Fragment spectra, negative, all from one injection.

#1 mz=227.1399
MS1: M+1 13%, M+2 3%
strong (>30%): 114.055 [C5H8NO2- (loss of C6H11NO)] 227.139 [C11H19N2O3- (precursor)]
medium (5-30%): 80.964 109.016 113.035 [C4H5N2O2- (loss of C7H14O)] 130.086 [C6H12NO2- (loss of C5H7NO)] 140.070 [C7H10NO2- (loss of C4H9NO)] 183.112 [C9H15N2O2- (loss of C2H4O)] 183.149 [C10H19N2O- (loss of CO2)] 210.077
weak (<5%): 78.958 82.028 [C4H4NO- (loss of C7H15NO2)] 82.065 [C5H8N- (loss of C6H11NO3)] 112.076 [C6H10NO- (loss of C5H9NO2)] 114.091 [C6H12NO- (loss of C5H7NO2)] 116.071 [C5H10NO2- (loss of C6H9NO)] 126.042 127.086 [C6H11N2O- (loss of C5H8O2)] 128.034 [C5H6NO3- (loss of C6H13N)] 146.903 155.118 [C8H15N2O- (loss of C3H4O2)] 156.103 [C8H14NO2- (loss of C3H5NO)]
Assignment: Ion formula C11H19N2O3-; adduct and structure open. Class: Carboxylic acids and derivatives. It comes off at 146 s. Collision energy 40.

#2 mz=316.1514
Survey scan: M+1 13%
strong (>30%): 74.024 [C2H4NO2-] 298.140 [C13H20N3O5- (loss of H2O)] 316.150 [C13H22N3O6- (precursor)]
medium (5-30%): 88.039 [C3H6NO2-] 116.927 124.040 [C6H6NO2- (loss of C7H16N2O4)] 127.051 [C5H7N2O2- (loss of C8H15NO4)] 128.034 [C5H6NO3- (loss of C8H16N2O3)] 129.101 [C6H13N2O- (loss of C7H9NO5)] 130.086 [C6H12NO2- (loss of C7H10N2O4)] 141.066 [C6H9N2O2- (loss of C7H13NO4)] 143.118 [C7H15N2O- (loss of C6H7NO5)] 153.103 [C8H13N2O- (loss of C5H9NO5)] 167.046 168.029 [C7H6NO4- (loss of C6H16N2O2)] 187.110 197.130 214.849 223.109 254.152 272.125 281.115
Assignment: Likely formula C13H23N3O6 ([M-H]-, ion C13H22N3O6-). It comes off at 146 s. Collision energy 40.

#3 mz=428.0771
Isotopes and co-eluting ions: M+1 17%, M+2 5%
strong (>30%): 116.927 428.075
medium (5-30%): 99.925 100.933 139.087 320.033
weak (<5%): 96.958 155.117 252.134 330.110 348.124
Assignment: No annotation. It comes off at 146 s. Collision energy 40.

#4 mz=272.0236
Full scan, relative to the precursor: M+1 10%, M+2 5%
strong (>30%): 80.964 [HO3S- (loss of C10H9NO3)]
medium (5-30%): 144.044 [C9H6NO- (loss of CH4O5S)] 190.050 [C10H8NO3- (loss of H2O3S)] 272.027
weak (<5%): 114.055 146.061 [C9H8NO- (loss of CH2O5S)]
Assignment: Formula C10H11NO6S ([M-H]-), rings plus double bonds: 6. No structure assigned. It comes off at 147 s. Collision energy 40.

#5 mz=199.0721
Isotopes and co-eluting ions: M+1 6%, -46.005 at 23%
strong (>30%): 155.082 [C7H11N2O2- (loss of CO2)] 199.071 [C8H11N2O4- (precursor)]
medium (5-30%): 78.958 82.029 [C4H4NO- (loss of C4H7NO3)] 88.040 [C3H6NO2- (loss of C5H5NO2)] 96.968 99.056 [C4H7N2O- (loss of C4H4O3)] 116.927 127.050 [C5H7N2O2- (loss of C3H4O2)]
weak (<5%): 59.013 [C2H3O2- (loss of C6H8N2O2)] 84.044 [C4H6NO- (loss of C4H5NO3)] 109.039 [C5H5N2O- (loss of C3H6O3)] 112.039 [C5H6NO2- (loss of C3H5NO2)] 113.034 [C4H5N2O2- (loss of C4H6O2)] 126.042 127.086 [C6H11N2O- (loss of C2O3)] 139.050 [C6H7N2O2- (loss of C2H4O2)] 155.111 181.061 [C8H9N2O3- (loss of H2O)]
Assignment: Ion formula C8H11N2O4-; adduct and structure open. Class: Carboxylic acids and derivatives. It comes off at 147 s. Collision energy 40.

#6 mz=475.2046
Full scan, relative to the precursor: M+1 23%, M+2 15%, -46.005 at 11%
strong (>30%): 128.034 [C5H6NO3-] 227.103 [C10H15N2O4-] 475.205 [C19H31N4O10- (precursor)]
medium (5-30%): 74.024 [C2H4NO2-] 82.029 [C4H4NO-] 116.070 [C5H10NO2-] 127.050 [C5H7N2O2-] 141.065 [C6H9N2O2-] 183.113 [C9H15N2O2-] 223.107 [C11H15N2O3-] 229.083 [C9H13N2O5-] 298.136 342.166 457.191 [C19H29N4O9- (loss of H2O)]
weak (<5%): 113.034 [C4H5N2O2-] 127.086 [C6H11N2O-] 180.102 [C10H14NO2-] 185.056 [C7H9N2O4-] 413.167 [C17H25N4O8- (loss of C2H6O2)] 440.169
Assignment: Ion formula C19H31N4O10-; adduct and structure open. Class: Polypeptides. It comes off at 147 s. Collision energy 40.

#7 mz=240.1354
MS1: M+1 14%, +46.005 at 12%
strong (>30%): 141.066 [C6H9N2O2- (loss of C5H9NO)] 240.134 [C11H18N3O3- (precursor)]
medium (5-30%): 82.029 [C4H4NO- (loss of C7H14N2O2)] 113.034 [C4H5N2O2- (loss of C7H13NO)] 124.039 [C6H6NO2- (loss of C5H12N2O)] 129.102 [C6H13N2O- (loss of C5H5NO2)] 139.087 [C7H11N2O- (loss of C4H7NO2)] 160.039 165.102 [C9H13N2O- (loss of C2H5NO2)] 166.085 [C9H12NO2- (loss of C2H6N2O)] 197.079 214.068 222.124 [C11H16N3O2- (loss of H2O)]
weak (<5%): 58.029 [C2H4NO- (loss of C9H14N2O2)] 80.964 94.029 [C5H4NO- (loss of C6H14N2O2)] 107.024 [C5H3N2O- (loss of C6H15NO2)] 112.025 127.050 [C5H7N2O2- (loss of C6H11NO)] 128.034 [C5H6NO3- (loss of C6H12N2)] 155.080 [C7H11N2O2- (loss of C4H7NO)] 183.112 [C9H15N2O2- (loss of C2H3NO)]
Assignment: Ion formula C11H18N3O3-; adduct and structure open. Class: Carboxylic acids and derivatives. Possibly formed in the source. It comes off at 147 s. Collision energy 40.

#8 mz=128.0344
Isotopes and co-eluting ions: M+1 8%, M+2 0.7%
strong (>30%): 128.034 [C5H6NO3- (precursor)]
weak (<5%): 82.029 [C4H4NO- (loss of CH2O2)] 84.044 [C4H6NO- (loss of CO2)]
Assignment: Ion formula C5H6NO3-; adduct and structure open. Class: Carboxylic acids and derivatives. It comes off at 147 s. Collision energy 40.

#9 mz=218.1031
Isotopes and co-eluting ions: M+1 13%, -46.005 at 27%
strong (>30%): 88.039 [C3H6NO2- (loss of C6H10O3)] 146.081 [C6H12NO3- (*NC(=O)C(O)C(C)(C)CO)] 218.102 [C9H16NO5- (precursor)]
medium (5-30%): 71.013 [C3H3O2- (loss of C6H13NO3)] 71.049 [C4H7O- (*C(C)(C)CO)] 174.056
weak (<5%): 99.043 [C5H7O2- (loss of C4H9NO3)]
Assignment: Putatively pantothenic acid (C9H17NO5, [M-H]-): CC(C)(CO)C(O)C(=O)NCCC(=O)O No standard was run, so an isomer is possible. Class: Organic oxygen compounds > Organooxygen compounds. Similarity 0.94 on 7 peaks. It comes off at 148 s. Collision energy 40.

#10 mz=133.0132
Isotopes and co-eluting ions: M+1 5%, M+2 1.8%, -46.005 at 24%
strong (>30%): 71.013 [C3H3O2- (loss of CH2O3)] 115.002 [C4H3O4- (loss of H2O)] 115.919 133.013 [C4H5O5- (precursor)]
medium (5-30%): 72.992 [C2HO3- (loss of C2H4O2)] 89.023 [C3H5O3- (loss of CO2)] 100.932
weak (<5%): 87.007 [C3H3O3- (loss of CH2O2)]
Assignment: Ion formula C4H5O5-; adduct and structure open. It comes off at 148 s. Collision energy 40.

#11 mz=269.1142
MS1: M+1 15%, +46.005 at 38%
strong (>30%): 116.070 [C5H10NO2- (loss of C7H7NO3)] 269.114 [C12H17N2O5- (precursor)]
medium (5-30%): 70.029 [C3H4NO- (loss of C9H13NO4)] 82.028 [C4H4NO- (loss of C8H13NO4)] 126.054 [C6H8NO2- (loss of C6H9NO3)] 168.102 [C9H14NO2- (loss of C3H3NO3)] 197.128 [C10H17N2O2- (loss of C2O3)] 225.122 [C11H17N2O3- (loss of CO2)]
weak (<5%): 69.033 [C4H5O-] 80.964 112.040 [C5H6NO2- (loss of C7H11NO3)] 126.090 [C7H12NO- (loss of C5H5NO4)] 217.265
Assignment: Likely formula C12H18N2O5 ([M-H]-, ion C12H17N2O5-). Class: Carboxylic acids and derivatives. It comes off at 148 s. Collision energy 40.

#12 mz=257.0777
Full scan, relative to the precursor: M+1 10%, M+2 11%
strong (>30%): 80.964 128.034 [C5H6NO3- (loss of C5H7NO3)] 239.065 [C10H11N2O5- (loss of H2O)] 257.076 [C10H13N2O6- (precursor)]
medium (5-30%): 59.013 [C2H3O2- (loss of C8H10N2O4)] 82.029 [C4H4NO- (loss of C6H9NO5)] 84.045 [C4H6NO- (loss of C6H7NO5)] 102.055 [C4H8NO2- (loss of C6H5NO4)] 109.039 [C5H5N2O- (loss of C5H8O5)] 109.076 [C6H9N2- (loss of C4H4O6)] 113.023 [C5H5O3- (loss of C5H8N2O3)] 113.071 [C5H9N2O- (loss of C5H4O5)] 125.024 [C6H5O3- (loss of C4H8N2O3)] 127.050 [C5H7N2O2- (loss of C5H6O4)] 128.055 169.098 197.046 213.087 [C9H13N2O4- (loss of CO2)] 225.007
weak (<5%): 74.024 [C2H4NO2- (loss of C8H9NO4)] 195.077 [C9H11N2O3- (loss of CH2O3)] 213.127
Assignment: Ion formula C10H13N2O6-; adduct and structure open. Class: Carboxylic acids and derivatives. It comes off at 148 s. Collision energy 40.

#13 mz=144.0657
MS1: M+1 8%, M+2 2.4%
strong (>30%): 144.066 [C6H10NO3- (precursor)]
medium (5-30%): 100.076 [C5H10NO- (loss of CO2)] 102.055 [C4H8NO2- (loss of C2H2O)]
weak (<5%): 116.070 [C5H10NO2- (loss of CO)]
Assignment: Likely formula C6H11NO3 ([M-H]-, ion C6H10NO3-). It comes off at 148 s. Collision energy 40.

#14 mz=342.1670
strong (>30%): 114.055 [C5H8NO2-] 116.070 [C5H10NO2-] 128.034 [C5H6NO3-]
medium (5-30%): 82.029 [C4H4NO-] 96.008 [C4H2NO2-] 102.055 [C4H8NO2-] 115.086 [C5H11N2O-] 146.045 [C5H8NO4- (loss of C10H16N2O2)] 151.087 [C8H11N2O- (loss of C7H13NO5)] 152.071 [C8H10NO2- (loss of C7H14N2O4)] 153.065 [C7H9N2O2- (loss of C8H15NO4)] 166.086 [C9H12NO2- (loss of C6H12N2O4)] 169.096 [C8H13N2O2- (loss of C7H11NO4)] 181.097 [C9H13N2O2- (loss of C6H11NO4)] 183.113 [C9H15N2O2- (loss of C6H9NO4)] 208.109 209.092 [C10H13N2O3- (loss of C5H11NO3)] 213.086 [C9H13N2O4- (loss of C6H11NO2)] 225.086 [C10H13N2O4- (loss of C5H11NO2)] 227.103 [C10H15N2O4- (loss of C5H9NO2)] 324.149
weak (<5%): 157.133 [C8H17N2O- (loss of C7H7NO5)]
Assignment: Likely formula C15H25N3O6 ([M-H]-, ion C15H24N3O6-). It comes off at 148 s. Collision energy 40.

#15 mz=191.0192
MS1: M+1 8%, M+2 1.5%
strong (>30%): 87.008 [C3H3O3- (loss of C3H4O4)] 111.007 [C5H3O3- (loss of CH4O4)]
medium (5-30%): 57.033 [C3H5O- (loss of C3H2O6)] 85.028 [C4H5O2- (loss of C2H2O5)] 129.018 [C5H5O4- (loss of CH2O3)] 191.019 [C6H7O7- (precursor)]
Assignment: [M-H]-, C6H8O7, O=C(O)CC(O)(CC(=O)O)C(=O)O, Citric acid [level 2] A positional isomer or stereoisomer could give the same spectrum. Belongs to Organic acids and derivatives / Carboxylic acids and derivatives. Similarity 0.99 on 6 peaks. It comes off at 148 s. Collision energy 40.

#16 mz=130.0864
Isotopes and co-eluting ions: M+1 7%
strong (>30%): 130.086 [C6H12NO2- (precursor)]
weak (<5%): 84.080 [C5H10N- (loss of CH2O2)] 86.060 [C4H8NO- (loss of C2H4O)] 88.039 [C3H6NO2- (loss of C3H6)]
Assignment: Ion formula C6H12NO2-; adduct and structure open. It comes off at 148 s. Collision energy 40.

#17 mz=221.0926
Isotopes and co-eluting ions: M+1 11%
strong (>30%): 73.040 [C2H5N2O- (loss of C9H8O2)] 221.092 [C11H13N2O3- (precursor)]
medium (5-30%): 91.054 [C7H7- (loss of C4H6N2O3)] 147.044 [C9H7O2- (loss of C2H6N2O)] 164.070 [C9H10NO2- (loss of C2H3NO)]
Assignment: Ion formula C11H13N2O3-; adduct and structure open. Class: Carboxylic acids and derivatives. It comes off at 149 s. Collision energy 40.

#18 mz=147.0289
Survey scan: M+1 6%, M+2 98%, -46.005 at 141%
strong (>30%): 57.033 [C3H5O- (loss of C2H2O4)] 85.028 [C4H5O2- (loss of CH2O3)] 87.008 [C3H3O3- (loss of C2H4O2)] 103.039 [C4H7O3- (loss of CO2)] 129.018 [C5H5O4- (loss of H2O)] 147.026
medium (5-30%): 71.049 101.023 [C4H5O3- (loss of CH2O2)] 103.056
Assignment: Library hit: 3-Hydroxyglutaric acid; C5H8O5; [M-H]-; O=C(O)CC(O)CC(=O)O. Isomers are not excluded. Compound class: Hydroxy acids and derivatives. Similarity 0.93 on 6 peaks. It comes off at 149 s. Collision energy 40.

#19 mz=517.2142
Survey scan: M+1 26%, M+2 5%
strong (>30%): 128.034 [C5H6NO3-] 517.214 [C21H33N4O11- (precursor)]
medium (5-30%): 102.055 [C4H8NO2-] 127.050 [C5H7N2O2-] 146.045 [C5H8NO4-] 241.119 [C11H17N2O4-] 388.171 [C16H26N3O8- (loss of C5H7NO3)] 499.204 [C21H31N4O10- (loss of H2O)]
weak (<5%): 82.029 [C4H4NO-] 180.102 [C10H14NO2-] 213.088 [C9H13N2O4-] 257.078
Assignment: Likely formula C21H34N4O11 ([M-H]-, ion C21H33N4O11-). Class: Polypeptides. It comes off at 149 s. Collision energy 40.

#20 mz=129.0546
strong (>30%): 85.028 [C4H5O2- (loss of C2H4O)]
medium (5-30%): 83.033 101.023 [C4H5O3- (loss of C2H4)]
Assignment: Ion formula C6H9O3-; adduct and structure open. It comes off at 149 s. Collision energy 40.

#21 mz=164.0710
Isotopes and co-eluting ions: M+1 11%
strong (>30%): 72.008 [C2H2NO2- (loss of C7H8)] 147.044 [C9H7O2- (loss of NH3)] 164.071 [C9H10NO2- (precursor)]
medium (5-30%): 103.054 [C8H7- (loss of CH3NO2)]
weak (<5%): 83.990 91.054 [C7H7- (loss of C2H3NO2)]
Assignment: Ion formula C9H10NO2-; adduct and structure open. Class: Carboxylic acids and derivatives. It comes off at 149 s. Collision energy 40.

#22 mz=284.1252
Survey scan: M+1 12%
strong (>30%): 74.024 [C2H4NO2-] 209.092 [C10H13N2O3- (loss of C2H5NO2)] 284.123 [C12H18N3O5- (precursor)]
medium (5-30%): 82.029 [C4H4NO-] 113.034 [C4H5N2O2- (loss of C8H13NO3)] 114.055 [C5H8NO2- (loss of C7H10N2O3)] 129.101 [C6H13N2O- (loss of C6H5NO4)] 139.087 [C7H11N2O- (loss of C5H7NO4)] 141.066 [C6H9N2O2- (loss of C6H9NO3)] 165.103 [C9H13N2O- (loss of C3H5NO4)] 166.086 [C9H12NO2- (loss of C3H6N2O3)] 197.081 [C10H13O4- (loss of C2H5N3O)] 222.125 240.133 [C11H18N3O3- (loss of CO2)]
weak (<5%): 80.964 107.023 [C5H3N2O- (loss of C7H15NO4)] 112.026 [CH6NO5- (loss of C11H12N2)] 112.040 [C5H6NO2- (loss of C7H12N2O3)] 122.097 [C8H12N- (loss of C4H6N2O5)] 127.050 [C5H7N2O2- (loss of C7H11NO3)] 155.081 [C7H11N2O2- (loss of C5H7NO3)] 267.098 [C12H15N2O5- (loss of NH3)]
Assignment: Likely formula C12H19N3O5 ([M-H]-, ion C12H18N3O5-). It comes off at 149 s. Collision energy 40.
Ranked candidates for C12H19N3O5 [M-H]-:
- CC(C)C(NC(=O)C1CCC(=O)N1)C(=O)NCC(=O)O (in silico): 20%
- not listed: 80%

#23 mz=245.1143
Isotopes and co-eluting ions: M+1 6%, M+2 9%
strong (>30%): 130.086 [C6H12NO2- (loss of C4H5NO3)] 227.103 [C10H15N2O4- (loss of H2O)]
medium (5-30%): 72.007 [C2H2NO2- (loss of C8H15NO3)] 78.958 80.964 109.015 112.076 [C6H10NO- (loss of C4H7NO4)] 113.034 [C4H5N2O2- (loss of C6H12O3)] 116.070 [C5H10NO2- (loss of C5H7NO3)] 129.102 [C6H13N2O- (loss of C4H4O4)] 140.071 [C7H10NO2- (loss of C3H7NO3)] 140.107 [C8H14NO- (loss of C2H3NO4)] 156.101 [C8H14NO2- (loss of C2H3NO3)] 183.113 [C9H15N2O2- (loss of CH2O3)] 201.087 [C8H13N2O4- (loss of C2H4O)] 210.075 [C10H12NO4- (loss of H2O + NH3)] 214.862 245.113 [C10H17N2O5- (precursor)]
weak (<5%): 127.051 [C5H7N2O2- (loss of C5H10O3)] 144.955 166.087 [C9H12NO2- (loss of CH5NO3)]
Assignment: Likely formula C10H18N2O5 ([M-H]-, ion C10H17N2O5-). Class: Carboxylic acids and derivatives. It comes off at 150 s. Collision energy 40.
Ranked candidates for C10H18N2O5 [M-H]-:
- Asp-Ile, CCC(C)C(NC(=O)C(N)CC(=O)O)C(=O)O: 15%
- not listed: 85%

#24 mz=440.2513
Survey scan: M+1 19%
strong (>30%): 113.071 [C5H9N2O-] 114.018 [C4H4NO3-] 440.252 [C20H34N5O6- (precursor)]
medium (5-30%): 70.029 [C3H4NO-] 96.008 [C4H2NO2-] 114.055 [C5H8NO2-] 184.107 [C8H14N3O2-] 192.033 210.087 [C9H12N3O3-] 211.145 [C11H19N2O2-] 215.064 422.239 [C20H32N5O5- (loss of H2O)]
weak (<5%): 164.070 [C9H10NO2-] 355.344
Assignment: Likely formula C20H35N5O6 ([M-H]-, ion C20H34N5O6-). It comes off at 150 s. Collision energy 40.

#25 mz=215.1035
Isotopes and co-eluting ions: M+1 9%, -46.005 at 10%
strong (>30%): 116.071 [C5H10NO2- (loss of C4H5NO2)] 129.102 [C6H13N2O- (loss of C3H2O3)] 215.103 [C9H15N2O4- (precursor)]
medium (5-30%): 80.964 98.024 [C4H4NO2- (loss of C5H11NO2)] 141.066 [C6H9N2O2- (loss of C3H6O2)] 153.065 [C7H9N2O2- (loss of C2H6O2)] 171.113 [C8H15N2O2- (loss of CO2)] 185.056 [C7H9N2O4- (loss of C2H6)]
Assignment: Ion formula C9H15N2O4-; adduct and structure open. It comes off at 150 s. Collision energy 40.
